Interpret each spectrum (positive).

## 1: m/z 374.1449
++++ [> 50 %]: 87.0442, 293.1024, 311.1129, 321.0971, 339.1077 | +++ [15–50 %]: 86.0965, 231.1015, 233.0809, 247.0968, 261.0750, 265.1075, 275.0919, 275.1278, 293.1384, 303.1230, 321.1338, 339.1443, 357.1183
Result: Composition C16H24NO9+; not identified further. (p = 1.00). RT = 203 s.
Assigned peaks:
  87.0442 C4H7O2+
  231.1015 C14H15O3+
  233.0809 C13H13O4+
  247.0968 C14H15O4+
  261.0750 C14H13O5+
  265.1075 C14H17O5+
  275.0919 C15H15O5+
  293.1024 C15H17O6+
  311.1129 C15H19O7+
  321.0971 C16H17O7+
  339.1077 C16H19O8+
  357.1183 C16H21O9+

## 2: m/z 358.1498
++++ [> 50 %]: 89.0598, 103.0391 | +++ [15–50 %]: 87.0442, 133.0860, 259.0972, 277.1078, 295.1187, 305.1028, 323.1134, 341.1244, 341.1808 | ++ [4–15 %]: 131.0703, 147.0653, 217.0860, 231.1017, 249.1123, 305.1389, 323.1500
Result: Composition C16H24NO8+; not identified further. (p = 1.00). RT = 204 s.
Assigned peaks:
  87.0442 C4H7O2+
  89.0598 C4H9O2+
  103.0391 C4H7O3+
  131.0703 C6H11O3+
  133.0860 C6H13O3+
  147.0653 C6H11O4+
  217.0860 C13H13O3+
  231.1017 C14H15O3+
  249.1123 C14H17O4+
  259.0972 C15H15O4+
  277.1078 C15H17O5+
  295.1187 C15H19O6+
  305.1028 C16H17O6+
  323.1134 C16H19O7+

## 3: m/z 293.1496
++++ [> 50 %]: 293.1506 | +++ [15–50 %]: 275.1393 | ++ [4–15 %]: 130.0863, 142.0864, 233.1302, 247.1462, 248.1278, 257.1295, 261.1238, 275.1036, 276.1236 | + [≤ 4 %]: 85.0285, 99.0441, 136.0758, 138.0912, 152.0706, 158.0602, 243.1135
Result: Composition C15H21N2O4+; not identified further. (p = 1.00). RT = 205 s.
Assigned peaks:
  85.0285 C4H5O2+
  99.0441 C5H7O2+
  130.0863 C6H12NO2+
  136.0758 C8H10NO+
  138.0912 C8H12NO+
  142.0864 C7H12NO2+
  152.0706 C8H10NO2+
  158.0602 C10H8NO+
  243.1135 C14H15N2O2+
  248.1278 C14H18NO3+
  257.1295 C15H17N2O2+
  261.1238 C14H17N2O3+
  275.1393 C15H19N2O3+
  276.1236 C15H18NO4+
  293.1506 C15H21N2O4+ (precursor)

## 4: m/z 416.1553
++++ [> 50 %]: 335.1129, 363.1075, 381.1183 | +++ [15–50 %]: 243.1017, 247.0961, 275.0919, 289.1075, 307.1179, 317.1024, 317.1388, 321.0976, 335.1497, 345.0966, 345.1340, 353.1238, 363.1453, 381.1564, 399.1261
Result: C18H26NO10+; most likely C18H22O10 as [M+NH4]+. No structure assigned. (p = 0.98). RT = 205 s.
Assigned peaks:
  243.1017 C15H15O3+
  247.0961 C14H15O4+
  275.0919 C15H15O5+
  289.1075 C16H17O5+
  307.1179 C16H19O6+
  317.1024 C17H17O6+
  321.0976 C16H17O7+
  335.1129 C17H19O7+
  345.0966 C18H17O7+
  353.1238 C17H21O8+
  363.1075 C18H19O8+
  381.1183 C18H21O9+

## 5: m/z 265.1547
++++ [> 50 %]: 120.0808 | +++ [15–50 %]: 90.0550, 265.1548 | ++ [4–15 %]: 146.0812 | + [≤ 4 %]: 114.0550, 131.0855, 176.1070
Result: C14H21N2O3+; most likely C14H20N2O3 as [M+H]+. No structure assigned. Class: Carboxylic acids and derivatives. (p = 0.99). RT = 206 s.
Assigned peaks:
  90.0550 C3H8NO2+
  120.0808 C8H10N+
  146.0812 C6H12NO3+
  265.1548 C14H21N2O3+ (precursor)
Structure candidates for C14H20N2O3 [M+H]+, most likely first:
  COC(=O)CNC(=O)C(C)C(N)Cc1ccccc1 (in silico), p=0.20
  something else, p=0.80

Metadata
Source given for the study: environmental samples
MS platform: Q Exactive
Study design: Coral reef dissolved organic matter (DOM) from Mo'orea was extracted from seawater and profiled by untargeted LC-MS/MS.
Method: Q Exactive LC-MS/MS, PPL extract
Setting: coral reef, Mo'orea
Material: seawater DOM (PPL extract)
Title: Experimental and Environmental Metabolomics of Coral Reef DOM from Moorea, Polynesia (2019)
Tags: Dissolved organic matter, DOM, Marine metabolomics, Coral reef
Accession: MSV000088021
